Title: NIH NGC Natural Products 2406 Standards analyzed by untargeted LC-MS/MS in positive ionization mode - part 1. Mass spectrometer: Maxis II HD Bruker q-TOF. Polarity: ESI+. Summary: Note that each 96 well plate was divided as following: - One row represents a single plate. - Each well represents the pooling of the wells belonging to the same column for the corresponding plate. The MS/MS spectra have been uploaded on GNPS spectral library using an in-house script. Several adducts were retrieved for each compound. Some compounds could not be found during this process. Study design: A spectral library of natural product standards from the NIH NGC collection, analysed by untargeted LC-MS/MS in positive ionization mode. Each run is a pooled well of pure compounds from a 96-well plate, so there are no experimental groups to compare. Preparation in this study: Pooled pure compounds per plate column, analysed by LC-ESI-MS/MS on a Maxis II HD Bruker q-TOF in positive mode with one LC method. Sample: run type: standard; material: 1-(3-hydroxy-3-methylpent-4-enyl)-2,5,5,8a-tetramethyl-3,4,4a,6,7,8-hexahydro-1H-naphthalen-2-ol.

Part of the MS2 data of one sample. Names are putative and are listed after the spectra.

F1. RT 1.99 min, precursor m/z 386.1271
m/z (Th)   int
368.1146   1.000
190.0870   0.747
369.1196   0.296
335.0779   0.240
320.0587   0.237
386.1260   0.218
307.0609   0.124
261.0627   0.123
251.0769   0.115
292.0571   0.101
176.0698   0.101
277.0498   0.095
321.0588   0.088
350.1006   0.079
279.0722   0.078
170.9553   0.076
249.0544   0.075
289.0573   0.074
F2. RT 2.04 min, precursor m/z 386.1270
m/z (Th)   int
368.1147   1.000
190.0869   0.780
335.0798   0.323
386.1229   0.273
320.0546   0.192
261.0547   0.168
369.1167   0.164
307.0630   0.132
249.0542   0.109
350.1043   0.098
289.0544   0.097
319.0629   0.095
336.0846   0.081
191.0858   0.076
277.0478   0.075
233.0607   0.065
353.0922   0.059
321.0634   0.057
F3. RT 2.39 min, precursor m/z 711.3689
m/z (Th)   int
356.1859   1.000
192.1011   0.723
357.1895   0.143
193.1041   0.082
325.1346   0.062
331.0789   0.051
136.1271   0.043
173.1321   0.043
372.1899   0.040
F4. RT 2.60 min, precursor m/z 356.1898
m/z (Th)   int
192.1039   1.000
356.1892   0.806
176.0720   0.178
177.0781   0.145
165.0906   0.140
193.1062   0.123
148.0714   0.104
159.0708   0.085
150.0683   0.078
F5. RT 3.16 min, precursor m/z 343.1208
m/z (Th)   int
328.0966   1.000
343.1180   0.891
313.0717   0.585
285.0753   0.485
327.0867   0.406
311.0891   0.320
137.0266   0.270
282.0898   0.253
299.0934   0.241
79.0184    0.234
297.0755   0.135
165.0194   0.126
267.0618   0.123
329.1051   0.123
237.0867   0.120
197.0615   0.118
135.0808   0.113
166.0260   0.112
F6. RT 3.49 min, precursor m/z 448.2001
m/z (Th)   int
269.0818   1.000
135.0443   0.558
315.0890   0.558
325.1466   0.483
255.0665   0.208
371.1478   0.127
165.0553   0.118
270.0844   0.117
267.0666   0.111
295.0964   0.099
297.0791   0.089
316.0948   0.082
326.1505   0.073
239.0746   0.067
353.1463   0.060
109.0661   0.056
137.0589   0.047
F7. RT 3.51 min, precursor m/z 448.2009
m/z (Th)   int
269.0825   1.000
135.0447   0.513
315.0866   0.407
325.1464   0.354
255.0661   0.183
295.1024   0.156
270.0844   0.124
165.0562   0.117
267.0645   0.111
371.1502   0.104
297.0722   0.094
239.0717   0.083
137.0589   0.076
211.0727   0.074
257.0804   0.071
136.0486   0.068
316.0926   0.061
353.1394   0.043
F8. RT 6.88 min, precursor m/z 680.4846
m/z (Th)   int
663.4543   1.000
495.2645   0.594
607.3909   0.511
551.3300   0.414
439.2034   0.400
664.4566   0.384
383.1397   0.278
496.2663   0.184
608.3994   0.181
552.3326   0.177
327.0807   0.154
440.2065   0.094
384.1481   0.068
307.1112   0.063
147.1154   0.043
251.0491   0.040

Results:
F1 (386.1271): Likely formula C20H19NO7 ([M+H]+, ion C20H20NO7+). Confidence 0.94.
Peak formulas, by exact mass: 176.0698 C10H10NO2+ | 190.0870 C11H12NO2+ | 249.0544 C16H9O3+ | 277.0498 C17H9O4+ | 307.0609 C18H11O5+ | 320.0587 C18H10NO5+ | 350.1006 C20H16NO5+ | 368.1146 C20H18NO6+ | 386.1260 C20H20NO7+ (precursor)
Structure candidates for C20H19NO7 [M+H]+, most likely first: CN1CCc2cc3c(cc2C1C(O)c1ccc2c(c1C(=O)O)OCO2)OCO3, p=0.43 | CN1CCc2cc3c(cc2C1Cc1c(O)cc2c(c1C(=O)O)OCO2)OCO3 (in silico), p=0.04 | something else, p=0.53
F2 (386.1270): Likely formula C20H19NO7 ([M+H]+, ion C20H20NO7+). Confidence 0.97.
Peak formulas, by exact mass: 190.0869 C11H12NO2+ | 191.0858 C15H11+ | 233.0607 C16H9O2+ | 249.0542 C16H9O3+ | 261.0547 C17H9O3+ | 277.0478 C17H9O4+ | 307.0630 C18H11O5+ | 319.0629 C19H11O5+ | 320.0546 C18H10NO5+ | 350.1043 C20H16NO5+ | 368.1147 C20H18NO6+ | 386.1229 C20H20NO7+ (precursor)
Structure candidates for C20H19NO7 [M+H]+, most likely first: CN1CCc2cc3c(cc2C1C(O)c1ccc2c(c1C(=O)O)OCO2)OCO3, p=0.43 | CN1CCc2cc3c(cc2C1Cc1c(O)cc2c(c1C(=O)O)OCO2)OCO3 (in silico), p=0.04 | something else, p=0.53
F3 (711.3689): Ion formula C42H51N2O8+; adduct and structure open. Class: Protoberberine alkaloids and derivatives.
Peak formulas, by exact mass: 173.1321 C13H17+ | 192.1011 C11H14NO2+ | 325.1346 C22H17N2O+ | 356.1859 C21H26NO4+
F4 (356.1898): Ion formula C21H26NO4+; adduct and structure open. Class: Protoberberine alkaloids and derivatives.
Peak formulas, by exact mass: 165.0906 C10H13O2+ | 176.0720 C10H10NO2+ | 192.1039 C11H14NO2+ | 356.1892 C21H26NO4+ (precursor)
F5 (343.1208): Likely formula C19H18O6 ([M+H]+, ion C19H19O6+).
Peak formulas, by exact mass: 79.0184 C5H3O+ | 135.0808 C9H11O+ | 165.0194 C8H5O4+ | 197.0615 C13H9O2+ | 285.0753 C16H13O5+ | 297.0755 C17H13O5+ | 299.0934 C17H15O5+ | 311.0891 C18H15O5+ | 313.0717 C17H13O6+ | 327.0867 C18H15O6+ | 329.1051 C18H17O6+ | 343.1180 C19H19O6+ (precursor)
Structure candidates for C19H18O6 [M+H]+, most likely first: zapotin, COc1cccc(OC)c1-c1cc(=O)c2c(OC)c(OC)ccc2o1, p=0.30 | 2-(2,6-dimethoxyphenyl)-7,8-dimethoxy-4H-chromen-4-one, COc1cccc(OC)c1-c1cc(=O)c2ccc(OC)c(OC)c2o1, p=0.04 | something else, p=0.66
F6 (448.2001): Ion formula C23H30NO8+; adduct and structure open. Class: Benzene and substituted derivatives.
Peak formulas, by exact mass: 109.0661 C7H9O+ | 135.0443 C8H7O2+ | 137.0589 C8H9O2+ | 165.0553 C9H9O3+ | 239.0746 C8H15O8+ | 255.0665 C15H11O4+ | 269.0818 C16H13O4+ | 325.1466 C20H21O4+ | 371.1478 C21H23O6+
F7 (448.2009): Likely formula C23H26O8 ([M+NH4]+, ion C23H30NO8+). Confidence 0.96.
Peak formulas, by exact mass: 135.0447 C8H7O2+ | 137.0589 C8H9O2+ | 165.0562 C9H9O3+ | 239.0717 C15H11O3+ | 255.0661 C15H11O4+ | 257.0804 C15H13O4+ | 269.0825 C16H13O4+ | 315.0866 C17H15O6+ | 325.1464 C20H21O4+ | 353.1394 C21H21O5+ | 371.1502 C21H23O6+
Structure candidates for C23H26O8 [M+NH4]+, most likely first: Tenellic acid C, COc1c(C(CC(C)C)OC(C)=O)ccc(Oc2c(O)cc(C)cc2C=O)c1C(=O)O, p=0.18 | something else, p=0.82
F8 (680.4846): Ion formula C42H67NO4P+; adduct and structure open. Class: Organic phosphoric acids and derivatives. Confidence 0.94.
Peak formulas, by exact mass: 147.1154 C11H15+ | 383.1397 C22H24O4P+ | 439.2034 C26H32O4P+ | 495.2645 C30H40O4P+ | 551.3300 C34H48O4P+ | 607.3909 C38H56O4P+ | 663.4543 C42H64O4P+
